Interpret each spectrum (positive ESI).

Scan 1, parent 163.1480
Strong, 20-100%: 81.0700 [C6H9+],93.0699 [C7H9+],95.0854 [C7H11+],100.0243,107.0854 [C8H11+],113.9636,121.1011 [C9H13+],140.0295,140.9721,163.1481 [C12H19+ (precursor)]. Medium, 5-20%: 69.0702 [C5H9+],79.0542 [C6H7+],118.0346,135.1167 [C10H15+].
Composition C12H19+; not identified further. (p = 0.99). Observed at 4.9 min.

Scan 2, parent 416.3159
Strong, 20-100%: 76.0395 [C2H6NO2+],81.0701 [C6H9+],85.0648 [C5H9O+],95.0854 [C7H11+],107.0854 [C8H11+],135.1166 [C10H15+],323.2730 [C24H35+],341.2846 [C24H37O+],416.3159 [C26H42NO3+ (precursor)]. Medium, 5-20%: 105.0698 [C8H9+],121.1010 [C9H13+],149.1325 [C11H17+],161.1324 [C12H17+],213.1635 [C16H21+].
Composition C26H42NO3+; not identified further. Class: Steroids and steroid derivatives. (p = 1.00). Observed at 4.9 min.

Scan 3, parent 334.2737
Strong, 20-100%: 316.2632 [C21H34NO+],334.2727 [C21H36NO2+ (precursor)]. Weak, 0-5%: 51.9791,100.9166,314.2052.
Composition C21H36NO2+; not identified further. (p = 0.99). Observed at 5.1 min.
Possible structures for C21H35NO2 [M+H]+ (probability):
  7% Preubetain H, CC(O)CCCCCCCC1CC(O)C(Cc2ccccc2)N1C
  5% CC(O)C1CCC2C3CCC4N(C)C(=O)CCC4(C)C3CCC12C
  4% Preubetain I, CCC(O)CCCCCCC1CC(O)C(Cc2ccccc2)N1C
  84% none of these

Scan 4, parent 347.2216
Strong, 20-100%: 107.0492 [C7H7O+],113.0595 [C6H9O2+],133.0648 [C9H9O+],147.0803 [C10H11O+]. Medium, 5-20%: 105.0700 [C8H9+],161.0959 [C11H13O+],187.1113 [C13H15O+],301.2149,347.2216 [C21H31O4+ (precursor)]. Weak, 0-5%: 63.9864,80.9481,121.1014,247.9169,316.1937.
C21H31O4+; most likely C21H30O4 as [M+H]+. No structure assigned. (p = 0.79). Observed at 4.9 min.

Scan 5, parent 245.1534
Strong, 20-100%: 123.0439 [C7H7O2+],149.0596 [C9H9O2+],163.0752 [C10H11O2+],175.0753 [C11H11O2+],189.0908 [C12H13O2+],203.1065 [C13H15O2+],245.1534 [C16H21O2+ (precursor)]. Medium, 5-20%: 69.0702 [C5H9+],83.0855 [C6H11+],157.0646 [C11H9O+],161.0600 [C10H9O2+]. Weak, 0-5%: 55.0546,137.0599 [C8H9O2+],145.0653.
Composition C16H21O2+; not identified further. (p = 1.00). Observed at 5.2 min.

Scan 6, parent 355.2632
Strong, 20-100%: 355.2631 [C24H35O2+ (precursor)]. Medium, 5-20%: 81.0700 [C6H9+],95.0856 [C7H11+],105.0698 [C8H9+],107.0853 [C8H11+],119.0853 [C9H11+],133.1010 [C10H13+],145.1011 [C11H13+],147.1164 [C11H15+],159.1166 [C12H15+],161.1320 [C12H17+],199.1481 [C15H19+],213.1633 [C16H21+],245.1539 [C16H21O2+].
Composition C24H35O2+; not identified further. Class: Steroids and steroid derivatives. (p = 1.00). Observed at 4.9 min.

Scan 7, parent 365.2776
Strong, 20-100%: 126.0524 [C4H9NNaO2+],240.2323 [C15H30NO+],262.2137 [C15H29NNaO+],307.2710 [C17H36N2NaO+],365.2775 [C19H38N2NaO3+ (precursor)]. Medium, 5-20%: 69.0449 [C3H5N2+],301.1317,308.2748,319.1421. Weak, 0-5%: 212.9869,241.2358,263.2172,283.1196,307.3037.
[M+Na]+ of C19H38N2O3: Lauramidopropyl betaine, CCCCCCCCCCCC(=O)NCCC[N+](C)(C)CC(=O)[O-], or an isomer much like it. (p = 0.91). Observed at 4.9 min.
Possible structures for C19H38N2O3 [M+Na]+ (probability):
  91% Lauramidopropyl betaine, CCCCCCCCCCCC(=O)NCCC[N+](C)(C)CC(=O)[O-]
  9% none of these

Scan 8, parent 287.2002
Strong, 20-100%: 149.0596 [C9H9O2+],163.0752 [C10H11O2+],165.0909 [C10H13O2+],191.1065 [C12H15O2+],205.1223 [C13H17O2+],217.1224 [C14H17O2+],245.1533 [C16H21O2+],287.1995 [C19H27O2+ (precursor)]. Medium, 5-20%: 83.0856 [C6H11+],97.1009 [C7H13+],109.1013 [C8H13+],175.0750 [C11H11O2+],189.0908 [C12H13O2+],231.1384 [C15H19O2+].
Composition C19H27O2+; not identified further. (p = 0.99). Observed at 5.2 min.

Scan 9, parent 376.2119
Strong, 20-100%: 135.0801 [C9H11O+],191.1064 [C12H15O2+ (*C(C)(C)c1ccc(OCC2CO2)cc1)],209.1170 [C12H17O3+ (*C(C)(C)c1ccc(OCC(O)CO)cc1)]. Medium, 5-20%: 161.0967 [C11H13O+],192.1089. Weak, 0-5%: 164.9673,173.0946,354.7650.
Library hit: Bisphenol A (2,3-dihydroxypropyl) glycidyl ether; C21H26O5; [M+NH4]+; CC(C)(c1ccc(OCC(O)CO)cc1)c1ccc(OCC2CO2)cc1. Observed at 4.9 min.

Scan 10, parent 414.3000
Strong, 20-100%: 76.0394 [C2H6NO2+],107.0853 [C8H11+],121.1009 [C9H13+],133.1007 [C10H13+],135.1168 [C10H15+],147.1166 [C11H15+],158.0811 [C7H12NO3+],161.1322 [C12H17+],175.1478 [C13H19+],201.1635 [C15H21+],215.1792 [C16H23+],321.2570 [C24H33+],339.2687 [C24H35O+],414.2999 [C26H40NO3+ (precursor)].
Composition C26H40NO3+; not identified further. (p = 1.00). Observed at 5.0 min.

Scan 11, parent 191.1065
Strong, 20-100%: 131.0491 [C9H7O+],149.0597 [C9H9O2+],191.1064 [C12H15O2+ (precursor)]. Medium, 5-20%: 103.0541 [C8H7+],118.0413. Weak, 0-5%: 145.1008,150.0631,173.0959 [C12H13O+].
Composition C12H15O2+; not identified further. (p = 1.00). Observed at 5.2 min.

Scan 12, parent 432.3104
Strong, 20-100%: 76.0393 [C2H6NO2+],158.0810 [C7H12NO3+ (*C(C)CCC(=O)NCC(=O)O)],161.1322 [C12H17+],175.1480 [C13H19+],201.1631 [C15H21+],321.2570 [C24H33+],339.2668,414.3004 [C26H40NO3+]. Medium, 5-20%: 107.0853 [C8H11+],135.1163 [C10H15+],163.1112 [C11H15O+],189.1634 [C14H21+],215.1792 [C16H23+],415.3005.
[M+H-H2O]+ of Glycoursodeoxycholic acid (C26H43NO5); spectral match. CC(CCC(=O)NCC(=O)O)C1CCC2C3C(O)CC4CC(O)CCC4(C)C3CCC12C. Observed at 5.0 min.

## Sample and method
Source: Homo sapiens
Instrument: Q Exactive
Preparation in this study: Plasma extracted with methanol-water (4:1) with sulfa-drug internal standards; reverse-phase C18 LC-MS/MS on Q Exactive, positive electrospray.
Run details: material: blood plasma; clinical group: sleep deprivation; extract: methanol-water (4:1); sampling clock time: 11:15; time: Visit1; method: C18 positive mode Q Exactive
Data set: ONR Primary - Human-Plasma
